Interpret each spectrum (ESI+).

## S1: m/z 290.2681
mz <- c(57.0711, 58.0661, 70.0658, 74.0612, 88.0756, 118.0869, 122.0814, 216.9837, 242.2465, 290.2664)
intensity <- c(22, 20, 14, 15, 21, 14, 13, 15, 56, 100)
Composition C16H36NO3+; not identified further. Class: Organonitrogen compounds. Eluted at 2673 s.
Structure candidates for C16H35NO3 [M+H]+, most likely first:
N,N-bis(2-hydroxyethyl)dodecan-1-amine oxide, CCCCCCCCCCCC[N+]([O-])(CCO)CCO: 0.52
none of these: 0.48
Peaks:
58.0661: C3H8N+
70.0658: C4H8N+
74.0612: C3H8NO+
88.0756: C4H10NO+
118.0869: C5H12NO2+
122.0814: C4H12NO3+
242.2465: C15H32NO+ (loss of CH4O2)
290.2664: C16H36NO3+ (precursor)

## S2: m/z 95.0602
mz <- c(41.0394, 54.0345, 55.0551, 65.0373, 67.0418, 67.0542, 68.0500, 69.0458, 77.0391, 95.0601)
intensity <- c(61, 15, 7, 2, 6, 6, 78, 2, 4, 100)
Ion C5H7N2+, likely [M+H]+ of C5H6N2; structure open. Eluted at 2665 s.
Peaks:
41.0394: C3H5+ (loss of C2H2N2)
54.0345: C3H4N+ (loss of C2H3N)
55.0551: C4H7+ (loss of CN2)
68.0500: C4H6N+ (loss of HCN)
95.0601: C5H7N2+ (precursor)

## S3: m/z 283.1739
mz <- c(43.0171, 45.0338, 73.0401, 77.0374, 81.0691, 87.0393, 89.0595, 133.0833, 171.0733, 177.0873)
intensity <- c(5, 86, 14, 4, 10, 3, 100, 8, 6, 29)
C12H26O7, seen as [M+H]+; assigned to Hexaethylene glycol, OCCOCCOCCOCCOCCOCCO. Class: Organooxygen compounds. Eluted at 2657 s.
Structure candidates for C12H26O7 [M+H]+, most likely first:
Hexaethylene glycol, OCCOCCOCCOCCOCCOCCO: 0.94
none of these: 0.06
Peaks:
43.0171: C2H3O+
45.0338: C2H5O+
81.0691: C6H9+
89.0595: C4H9O2+ (piece *CCOCCO)

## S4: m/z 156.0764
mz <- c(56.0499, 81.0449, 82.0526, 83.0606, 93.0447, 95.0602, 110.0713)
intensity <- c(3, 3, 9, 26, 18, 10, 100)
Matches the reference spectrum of histidine. Formula C6H9N3O2, ion [M+H]+, structure NC(Cc1c[nH]cn1)C(=O)O. Isomers are not excluded. Belongs to Organic acids and derivatives / Carboxylic acids and derivatives. Eluted at 2684 s.
Peaks:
56.0499: C3H6N+
81.0449: C4H5N2+ (piece *Cc1c[nH]cn1)
83.0606: C4H7N2+ (piece *Cc1c[nH]cn1)
93.0447: C5H5N2+ (loss of CH5NO2)
95.0602: C5H7N2+ (loss of CH3NO2)
110.0713: C5H8N3+ histidine immonium

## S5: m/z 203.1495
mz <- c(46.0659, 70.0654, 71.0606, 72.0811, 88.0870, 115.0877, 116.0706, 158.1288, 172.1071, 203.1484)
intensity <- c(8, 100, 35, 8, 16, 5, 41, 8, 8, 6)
Ion C8H19N4O2+, likely [M+H]+ of C8H18N4O2; structure open. Class: Carboxylic acids and derivatives. Eluted at 2710 s.
Peaks:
46.0659: C2H8N+
70.0654: C4H8N+
71.0606: C3H7N2+
72.0811: C4H10N+
88.0870: C3H10N3+
115.0877: C5H11N2O+ (loss of C3H8N2O)
116.0706: C5H10NO2+ (loss of C3H9N3)
158.1288: C7H16N3O+ (loss of CH3NO)
172.1071: C7H14N3O2+ (loss of CH5N)
203.1484: C8H19N4O2+ (precursor)

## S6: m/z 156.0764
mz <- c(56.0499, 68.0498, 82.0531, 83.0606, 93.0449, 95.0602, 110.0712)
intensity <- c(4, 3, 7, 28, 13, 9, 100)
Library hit: histidine; C6H9N3O2; [M+H]+; NC(Cc1c[nH]cn1)C(=O)O. Belongs to Carboxylic acids and derivatives. Eluted at 2652 s.
Peaks:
56.0499: C3H6N+
68.0498: C4H6N+ (loss of C2H4N2O2)
83.0606: C4H7N2+ (piece *Cc1c[nH]cn1)
93.0449: C5H5N2+ (loss of CH5NO2)
95.0602: C5H7N2+ (loss of CH3NO2)
110.0712: C5H8N3+ histidine immonium

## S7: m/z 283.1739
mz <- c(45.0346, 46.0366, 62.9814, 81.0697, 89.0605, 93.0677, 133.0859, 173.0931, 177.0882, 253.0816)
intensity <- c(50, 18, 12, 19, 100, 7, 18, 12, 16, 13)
C12H26O7, seen as [M+H]+; assigned to Hexaethylene glycol, OCCOCCOCCOCCOCCOCCO. Class: Organooxygen compounds. Eluted at 2703 s.
Structure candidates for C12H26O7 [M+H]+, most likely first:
Hexaethylene glycol, OCCOCCOCCOCCOCCOCCO: 0.91
none of these: 0.09
Peaks:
45.0346: C2H5O+
81.0697: C6H9+
89.0605: C4H9O2+ (piece *CCOCCO)
133.0859: C6H13O3+ (piece *CCOCCOCCO)

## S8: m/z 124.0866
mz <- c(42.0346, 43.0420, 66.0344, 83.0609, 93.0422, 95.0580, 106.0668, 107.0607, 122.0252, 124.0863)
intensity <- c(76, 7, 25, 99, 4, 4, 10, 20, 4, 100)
Composition C6H10N3+; not identified further. Eluted at 2655 s.
Peaks:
42.0346: C2H4N+ (loss of C4H6N2)
66.0344: C4H4N+ (loss of C2H6N2)
83.0609: C4H7N2+ (loss of C2H3N)
107.0607: C6H7N2+ (loss of NH3)
124.0863: C6H10N3+ (precursor)

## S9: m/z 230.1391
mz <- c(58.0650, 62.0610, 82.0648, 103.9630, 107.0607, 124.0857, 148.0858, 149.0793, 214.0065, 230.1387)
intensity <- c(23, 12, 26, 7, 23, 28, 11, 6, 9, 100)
Composition C12H16N5+; not identified further. Class: Diazines. Eluted at 2672 s.
Peaks:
58.0650: C3H8N+
82.0648: C5H8N+
107.0607: C6H7N2+
124.0857: C6H10N3+
148.0858: C8H10N3+ (loss of C4H6N2)
230.1387: C12H16N5+ (precursor)

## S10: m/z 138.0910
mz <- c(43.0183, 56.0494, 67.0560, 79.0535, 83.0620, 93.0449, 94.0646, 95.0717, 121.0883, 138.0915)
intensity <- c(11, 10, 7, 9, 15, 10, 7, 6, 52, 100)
Ion C8H12NO+, likely [M+H]+ of C8H11NO; structure open. Eluted at 2693 s.
Structure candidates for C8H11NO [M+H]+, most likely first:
5-oxa-1-azatricyclo[5.2.1.04,10]dec-7-ene, C1=C2COC3CCN(C1)C23: 0.13
ON=C1CCC2=C1CCC2: 0.05
none of these: 0.82
Peaks:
43.0183: C2H3O+ (loss of C6H9N)
56.0494: C3H6N+ (loss of C5H6O)
79.0535: C6H7+ (loss of C2H5NO)
94.0646: C6H8N+ (loss of C2H4O)
121.0883: C8H11N+•
138.0915: C8H12NO+ (precursor)

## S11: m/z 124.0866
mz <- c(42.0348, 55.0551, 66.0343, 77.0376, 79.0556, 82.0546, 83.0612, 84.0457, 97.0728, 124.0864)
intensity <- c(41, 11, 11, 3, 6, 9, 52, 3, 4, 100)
Composition C6H10N3+; not identified further. Eluted at 2653 s.
Peaks:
42.0348: C2H4N+ (loss of C4H6N2)
55.0551: C4H7+ (loss of C2H3N3)
66.0343: C4H4N+ (loss of C2H6N2)
83.0612: C4H7N2+ (loss of C2H3N)
124.0864: C6H10N3+ (precursor)

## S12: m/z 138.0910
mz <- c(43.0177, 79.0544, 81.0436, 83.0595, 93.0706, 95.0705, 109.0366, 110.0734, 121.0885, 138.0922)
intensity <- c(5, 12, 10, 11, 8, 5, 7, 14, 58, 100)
Ion C8H12NO+, likely [M+H]+ of C8H11NO; structure open. Eluted at 2659 s.
Structure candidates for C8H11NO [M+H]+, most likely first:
CC1=CCC(C=NO)=CC1: 0.16
N-(4,4-dimethylcyclohexa-2,5-dien-1-ylidene)hydroxylamine, CC1(C)C=CC(=NO)C=C1: 0.12
ON=C1CCC2=C1CCC2: 0.04
none of these: 0.68
Peaks:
43.0177: C2H3O+ (loss of C6H9N)
79.0544: C6H7+ (loss of C2H5NO)
93.0706: C7H9+ (loss of CH3NO)
121.0885: C8H11N+•
138.0922: C8H12NO+ (precursor)

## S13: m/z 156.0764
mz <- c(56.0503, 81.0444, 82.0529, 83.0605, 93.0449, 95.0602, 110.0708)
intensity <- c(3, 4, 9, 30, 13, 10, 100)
Putatively histidine (C6H9N3O2, [M+H]+): NC(Cc1c[nH]cn1)C(=O)O. (Organic acids and derivatives > Carboxylic acids and derivatives). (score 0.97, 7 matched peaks). Eluted at 2718 s.
Peaks:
56.0503: C3H6N+
81.0444: C4H5N2+ (piece *Cc1c[nH]cn1)
83.0605: C4H7N2+ (piece *Cc1c[nH]cn1)
93.0449: C5H5N2+ (loss of CH5NO2)
95.0602: C5H7N2+ (loss of CH3NO2)
110.0708: C5H8N3+ histidine immonium

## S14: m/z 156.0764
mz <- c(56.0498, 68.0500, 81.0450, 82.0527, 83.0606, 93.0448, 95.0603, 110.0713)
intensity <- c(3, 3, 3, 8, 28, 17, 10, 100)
[M+H]+, C6H9N3O2, NC(Cc1c[nH]cn1)C(=O)O, histidine [level 2] Regioisomers cannot be ruled out by MS2. (Organic acids and derivatives > Carboxylic acids and derivatives). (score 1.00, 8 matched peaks). Eluted at 2685 s.
Peaks:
56.0498: C3H6N+
68.0500: C4H6N+ (loss of C2H4N2O2)
81.0450: C4H5N2+ (piece *Cc1c[nH]cn1)
83.0606: C4H7N2+ (piece *Cc1c[nH]cn1)
93.0448: C5H5N2+ (loss of CH5NO2)
95.0603: C5H7N2+ (loss of CH3NO2)
110.0713: C5H8N3+ histidine immonium

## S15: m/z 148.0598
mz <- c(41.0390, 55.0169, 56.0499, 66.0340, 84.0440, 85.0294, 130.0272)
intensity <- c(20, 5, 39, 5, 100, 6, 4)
glutamic acid, C5H9NO4, [M+H]+, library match (level 2). SMILES NC(CCC(=O)O)C(=O)O Isomers are not excluded. Class: Organic acids and derivatives / Carboxylic acids and derivatives. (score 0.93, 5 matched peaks). Eluted at 2668 s.
Peaks:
41.0390: C3H5+
56.0499: C3H6N+ (loss of C2H4O4)
84.0440: C4H6NO+ (loss of CH2O2 + H2O)
85.0294: C4H5O2+ (loss of CH5NO2)

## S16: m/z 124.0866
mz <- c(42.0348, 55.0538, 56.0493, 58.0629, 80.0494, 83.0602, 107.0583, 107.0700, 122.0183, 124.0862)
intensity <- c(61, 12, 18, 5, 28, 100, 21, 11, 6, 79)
Composition C6H10N3+; not identified further. Eluted at 2620 s.
Peaks:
42.0348: C2H4N+ (loss of C4H6N2)
55.0538: C4H7+ (loss of C2H3N3)
56.0493: C3H6N+ (loss of C3H4N2)
80.0494: C5H6N+ (loss of CH4N2)
83.0602: C4H7N2+ (loss of C2H3N)
124.0862: C6H10N3+ (precursor)

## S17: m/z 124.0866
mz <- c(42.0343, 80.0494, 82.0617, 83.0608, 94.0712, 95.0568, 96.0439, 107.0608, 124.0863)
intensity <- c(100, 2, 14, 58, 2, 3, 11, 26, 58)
Composition C6H10N3+; not identified further. Eluted at 2687 s.
Peaks:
42.0343: C2H4N+ (loss of C4H6N2)
83.0608: C4H7N2+ (loss of C2H3N)
107.0608: C6H7N2+ (loss of NH3)
124.0863: C6H10N3+ (precursor)

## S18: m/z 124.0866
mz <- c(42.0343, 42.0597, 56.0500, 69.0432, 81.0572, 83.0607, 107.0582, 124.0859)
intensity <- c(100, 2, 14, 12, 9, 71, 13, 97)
Composition C6H10N3+; not identified further. Eluted at 2689 s.
Peaks:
42.0343: C2H4N+ (loss of C4H6N2)
56.0500: C3H6N+ (loss of C3H4N2)
83.0607: C4H7N2+ (loss of C2H3N)
124.0859: C6H10N3+ (precursor)

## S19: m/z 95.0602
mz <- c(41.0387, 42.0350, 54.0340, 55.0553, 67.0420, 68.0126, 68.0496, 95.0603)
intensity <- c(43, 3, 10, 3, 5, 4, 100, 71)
Ion C5H7N2+, likely [M+H]+ of C5H6N2; structure open. Eluted at 2700 s.
Peaks:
41.0387: C3H5+ (loss of C2H2N2)
54.0340: C3H4N+ (loss of C2H3N)
68.0496: C4H6N+ (loss of HCN)
95.0603: C5H7N2+ (precursor)

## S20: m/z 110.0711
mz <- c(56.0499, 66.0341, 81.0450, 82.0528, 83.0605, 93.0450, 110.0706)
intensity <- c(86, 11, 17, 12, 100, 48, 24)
Composition C5H8N3+; not identified further. Eluted at 2716 s.
Peaks:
56.0499: C3H6N+ (loss of C2H2N2)
66.0341: C4H4N+ (loss of CH4N2)
81.0450: C4H5N2+ (loss of CH3N)
83.0605: C4H7N2+ (loss of HCN)
93.0450: C5H5N2+ (loss of NH3)
110.0706: C5H8N3+ (precursor)

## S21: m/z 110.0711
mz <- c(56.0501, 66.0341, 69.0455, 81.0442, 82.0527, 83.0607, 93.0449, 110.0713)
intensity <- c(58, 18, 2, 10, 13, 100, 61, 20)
Composition C5H8N3+; not identified further. Eluted at 2714 s.
Peaks:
56.0501: C3H6N+ (loss of C2H2N2)
66.0341: C4H4N+ (loss of CH4N2)
81.0442: C4H5N2+ (loss of CH3N)
83.0607: C4H7N2+ (loss of HCN)
93.0449: C5H5N2+ (loss of NH3)
110.0713: C5H8N3+ (precursor)

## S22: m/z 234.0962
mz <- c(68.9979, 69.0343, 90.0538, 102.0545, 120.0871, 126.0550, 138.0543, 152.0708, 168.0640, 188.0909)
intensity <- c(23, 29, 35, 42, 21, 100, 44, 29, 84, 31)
Composition C9H16NO6+; not identified further. Eluted at 2623 s.
Peaks:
68.9979: C3HO2+
69.0343: C4H5O+
90.0538: C3H8NO2+
102.0545: C4H8NO2+
126.0550: C6H8NO2+
138.0543: C7H8NO2+ (loss of C2H8O4)
152.0708: C8H10NO2+ (loss of CH6O4)
188.0909: C8H14NO4+ (loss of CH2O2)

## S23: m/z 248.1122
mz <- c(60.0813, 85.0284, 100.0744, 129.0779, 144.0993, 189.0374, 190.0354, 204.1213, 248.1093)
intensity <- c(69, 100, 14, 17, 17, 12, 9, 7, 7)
acylcarnitine; CAR 3:1;O2; C10H17NO6; [M+H]+. The places of the oxygens and of any double bond are not determined. Eluted at 2680 s.
Peaks:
60.0813: C3H10N+
85.0284: C4H5O2+
100.0744: C5H10NO+
190.0354: C6H8NO6+ (loss of C4H10)
204.1213: C9H18NO4+ (loss of CO2)

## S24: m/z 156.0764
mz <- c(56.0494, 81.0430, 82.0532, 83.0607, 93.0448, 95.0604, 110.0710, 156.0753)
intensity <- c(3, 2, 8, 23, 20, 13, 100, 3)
Putatively histidine (C6H9N3O2, [M+H]+): NC(Cc1c[nH]cn1)C(=O)O. Belongs to Carboxylic acids and derivatives. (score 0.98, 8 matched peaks). Eluted at 2717 s.
Peaks:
56.0494: C3H6N+
83.0607: C4H7N2+ (piece *Cc1c[nH]cn1)
93.0448: C5H5N2+ (loss of CH5NO2)
95.0604: C5H7N2+ (loss of CH3NO2)
110.0710: C5H8N3+ histidine immonium
156.0753: C6H10N3O2+ (precursor)

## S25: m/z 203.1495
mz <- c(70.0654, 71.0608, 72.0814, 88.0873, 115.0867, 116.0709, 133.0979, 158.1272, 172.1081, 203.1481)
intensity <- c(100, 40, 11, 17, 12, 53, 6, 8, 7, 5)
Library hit: Symmetric dimethylarginine; C8H18N4O2; [M+H]+; O=C(O)C(N)CCCNC(=NC)NC. Compound class: Organic acids and derivatives > Carboxylic acids and derivatives. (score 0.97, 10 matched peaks). Eluted at 2674 s.
Peaks:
70.0654: C4H8N+
71.0608: C3H7N2+
72.0814: C4H10N+
88.0873: C3H10N3+
115.0867: C5H11N2O+ (loss of C3H8N2O)
116.0709: C5H10NO2+ (piece *CCCC(N)C(=O)O)
133.0979: C5H13N2O2+ (piece *NCCCC(N)C(=O)O)
172.1081: C7H14N3O2+ (loss of CH5N)
203.1481: C8H19N4O2+ (precursor)

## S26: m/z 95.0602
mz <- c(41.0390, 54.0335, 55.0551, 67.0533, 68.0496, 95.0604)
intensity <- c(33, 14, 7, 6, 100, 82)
Ion C5H7N2+, likely [M+H]+ of C5H6N2; structure open. Eluted at 2629 s.
Peaks:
41.0390: C3H5+ (loss of C2H2N2)
54.0335: C3H4N+ (loss of C2H3N)
55.0551: C4H7+ (loss of CN2)
68.0496: C4H6N+ (loss of HCN)
95.0604: C5H7N2+ (precursor)

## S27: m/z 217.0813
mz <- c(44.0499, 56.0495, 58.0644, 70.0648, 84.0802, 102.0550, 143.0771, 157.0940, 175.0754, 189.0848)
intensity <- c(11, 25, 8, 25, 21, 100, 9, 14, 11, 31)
Ion C8H13N2O5+, likely [M+H]+ of C8H12N2O5; structure open. Class: Carboxylic acids and derivatives. Eluted at 2682 s.
Structure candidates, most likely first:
2-[4-(carboxymethyl)-3-oxopiperazin-1-yl]acetic acid, O=C(O)CN1CCN(CC(=O)O)C(=O)C1 as [M+H]+: 0.22
Ethylenediaminetriacetic acid, O=C(O)CNCCN(CC(=O)O)CC(=O)O as [M+H-H2O]+: 0.10
none of these: 0.68
Peaks:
44.0499: C2H6N+
56.0495: C3H6N+
58.0644: C3H8N+
70.0648: C4H8N+
84.0802: C5H10N+
102.0550: C4H8NO2+

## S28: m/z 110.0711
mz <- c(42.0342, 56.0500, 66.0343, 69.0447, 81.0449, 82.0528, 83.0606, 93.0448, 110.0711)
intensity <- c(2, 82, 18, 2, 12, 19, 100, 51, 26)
Composition C5H8N3+; not identified further. Eluted at 2647 s.
Peaks:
56.0500: C3H6N+ (loss of C2H2N2)
66.0343: C4H4N+ (loss of CH4N2)
81.0449: C4H5N2+ (loss of CH3N)
83.0606: C4H7N2+ (loss of HCN)
93.0448: C5H5N2+ (loss of NH3)
110.0711: C5H8N3+ (precursor)

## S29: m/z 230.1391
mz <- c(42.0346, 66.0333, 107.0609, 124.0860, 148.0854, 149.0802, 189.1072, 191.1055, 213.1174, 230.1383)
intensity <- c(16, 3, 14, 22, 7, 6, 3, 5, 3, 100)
Composition C12H16N5+; not identified further. Class: Diazines. Eluted at 2713 s.
Peaks:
42.0346: C2H4N+
66.0333: C4H4N+
107.0609: C6H7N2+
124.0860: C6H10N3+
230.1383: C12H16N5+ (precursor)

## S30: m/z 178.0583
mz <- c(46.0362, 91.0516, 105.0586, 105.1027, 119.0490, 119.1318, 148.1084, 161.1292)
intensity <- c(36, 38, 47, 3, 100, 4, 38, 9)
No annotation. Eluted at 2662 s.

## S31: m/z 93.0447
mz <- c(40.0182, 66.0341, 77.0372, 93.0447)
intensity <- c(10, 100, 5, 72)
Composition C5H5N2+; not identified further. Eluted at 2697 s.
Peaks:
40.0182: C2H2N+ (loss of C3H3N)
66.0341: C4H4N+ (loss of HCN)
93.0447: C5H5N2+ (precursor)

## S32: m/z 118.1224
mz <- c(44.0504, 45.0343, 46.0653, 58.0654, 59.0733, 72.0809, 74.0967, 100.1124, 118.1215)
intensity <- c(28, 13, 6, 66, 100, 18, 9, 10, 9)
Composition C6H16NO+; not identified further. Class: Organonitrogen compounds. Eluted at 2690 s.
Peaks:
44.0504: C2H6N+ (loss of C4H10O)
45.0343: C2H5O+ (loss of C4H11N)
46.0653: C2H8N+ (loss of C4H8O)
58.0654: C3H8N+ (loss of C3H8O)
72.0809: C4H10N+ (loss of C2H6O)
74.0967: C4H12N+ (loss of C2H4O)
100.1124: C6H14N+ (loss of H2O)
118.1215: C6H16NO+ (precursor)

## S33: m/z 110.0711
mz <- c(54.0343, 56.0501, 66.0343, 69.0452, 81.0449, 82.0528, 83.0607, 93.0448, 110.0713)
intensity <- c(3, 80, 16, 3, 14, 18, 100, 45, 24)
Composition C5H8N3+; not identified further. Eluted at 2681 s.
Peaks:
56.0501: C3H6N+ (loss of C2H2N2)
66.0343: C4H4N+ (loss of CH4N2)
81.0449: C4H5N2+ (loss of CH3N)
83.0607: C4H7N2+ (loss of HCN)
93.0448: C5H5N2+ (loss of NH3)
110.0713: C5H8N3+ (precursor)

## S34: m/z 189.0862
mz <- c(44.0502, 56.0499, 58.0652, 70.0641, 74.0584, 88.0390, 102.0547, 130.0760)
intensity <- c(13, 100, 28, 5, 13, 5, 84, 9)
Ion C7H13N2O4+, likely [M+H]+ of C7H12N2O4; structure open. Class: Carboxylic acids and derivatives. Eluted at 2719 s.
Structure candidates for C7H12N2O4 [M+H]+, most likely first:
2-[3-(carboxymethyl)imidazolidin-1-yl]acetic acid, O=C(O)CN1CCN(CC(=O)O)C1: 0.15
none of these: 0.85
Peaks:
44.0502: C2H6N+
56.0499: C3H6N+
58.0652: C3H8N+
70.0641: C4H8N+
88.0390: C3H6NO2+
102.0547: C4H8NO2+ (loss of C3H5NO2)

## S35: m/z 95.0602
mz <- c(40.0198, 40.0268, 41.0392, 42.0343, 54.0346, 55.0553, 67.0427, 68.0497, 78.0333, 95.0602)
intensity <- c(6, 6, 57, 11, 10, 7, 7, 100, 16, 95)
Ion C5H7N2+, likely [M+H]+ of C5H6N2; structure open. Eluted at 2698 s.
Peaks:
41.0392: C3H5+ (loss of C2H2N2)
42.0343: C2H4N+ (loss of C3H3N)
54.0346: C3H4N+ (loss of C2H3N)
55.0553: C4H7+ (loss of CN2)
68.0497: C4H6N+ (loss of HCN)
78.0333: C5H4N+ (loss of NH3)
95.0602: C5H7N2+ (precursor)

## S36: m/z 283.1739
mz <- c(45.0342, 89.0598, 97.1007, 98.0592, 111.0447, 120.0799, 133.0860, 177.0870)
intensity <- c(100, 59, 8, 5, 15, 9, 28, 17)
C12H26O7, seen as [M+H]+; assigned to Hexaethylene glycol, OCCOCCOCCOCCOCCOCCO. Class: Organooxygen compounds. Eluted at 2693 s.
Structure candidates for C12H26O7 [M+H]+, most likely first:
Hexaethylene glycol, OCCOCCOCCOCCOCCOCCO: 0.95
none of these: 0.05
Peaks:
45.0342: C2H5O+
89.0598: C4H9O2+ (piece *CCOCCO)
97.1007: C7H13+
111.0447: C6H7O2+
133.0860: C6H13O3+ (piece *CCOCCOCCO)

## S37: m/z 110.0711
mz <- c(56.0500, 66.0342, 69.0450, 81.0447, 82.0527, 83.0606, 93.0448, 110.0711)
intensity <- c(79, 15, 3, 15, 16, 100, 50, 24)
Composition C5H8N3+; not identified further. Eluted at 2683 s.
Peaks:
56.0500: C3H6N+ (loss of C2H2N2)
66.0342: C4H4N+ (loss of CH4N2)
81.0447: C4H5N2+ (loss of CH3N)
83.0606: C4H7N2+ (loss of HCN)
93.0448: C5H5N2+ (loss of NH3)
110.0711: C5H8N3+ (precursor)

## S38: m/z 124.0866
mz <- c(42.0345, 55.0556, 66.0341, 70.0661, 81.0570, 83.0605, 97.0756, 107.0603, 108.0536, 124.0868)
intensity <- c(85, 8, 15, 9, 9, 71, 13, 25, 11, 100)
Composition C6H10N3+; not identified further. Eluted at 2619 s.
Peaks:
42.0345: C2H4N+ (loss of C4H6N2)
66.0341: C4H4N+ (loss of C2H6N2)
70.0661: C4H8N+ (loss of C2H2N2)
83.0605: C4H7N2+ (loss of C2H3N)
97.0756: C5H9N2+ (loss of HCN)
107.0603: C6H7N2+ (loss of NH3)
124.0868: C6H10N3+ (precursor)

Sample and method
Source: Homo sapiens
Mass spectrometer: 6545 Q-TOF LC/MS
Study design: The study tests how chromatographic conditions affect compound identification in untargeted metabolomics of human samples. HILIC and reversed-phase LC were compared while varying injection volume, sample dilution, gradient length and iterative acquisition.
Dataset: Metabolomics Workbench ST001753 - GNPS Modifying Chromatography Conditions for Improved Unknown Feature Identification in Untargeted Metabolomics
Keywords: GNPS
Repository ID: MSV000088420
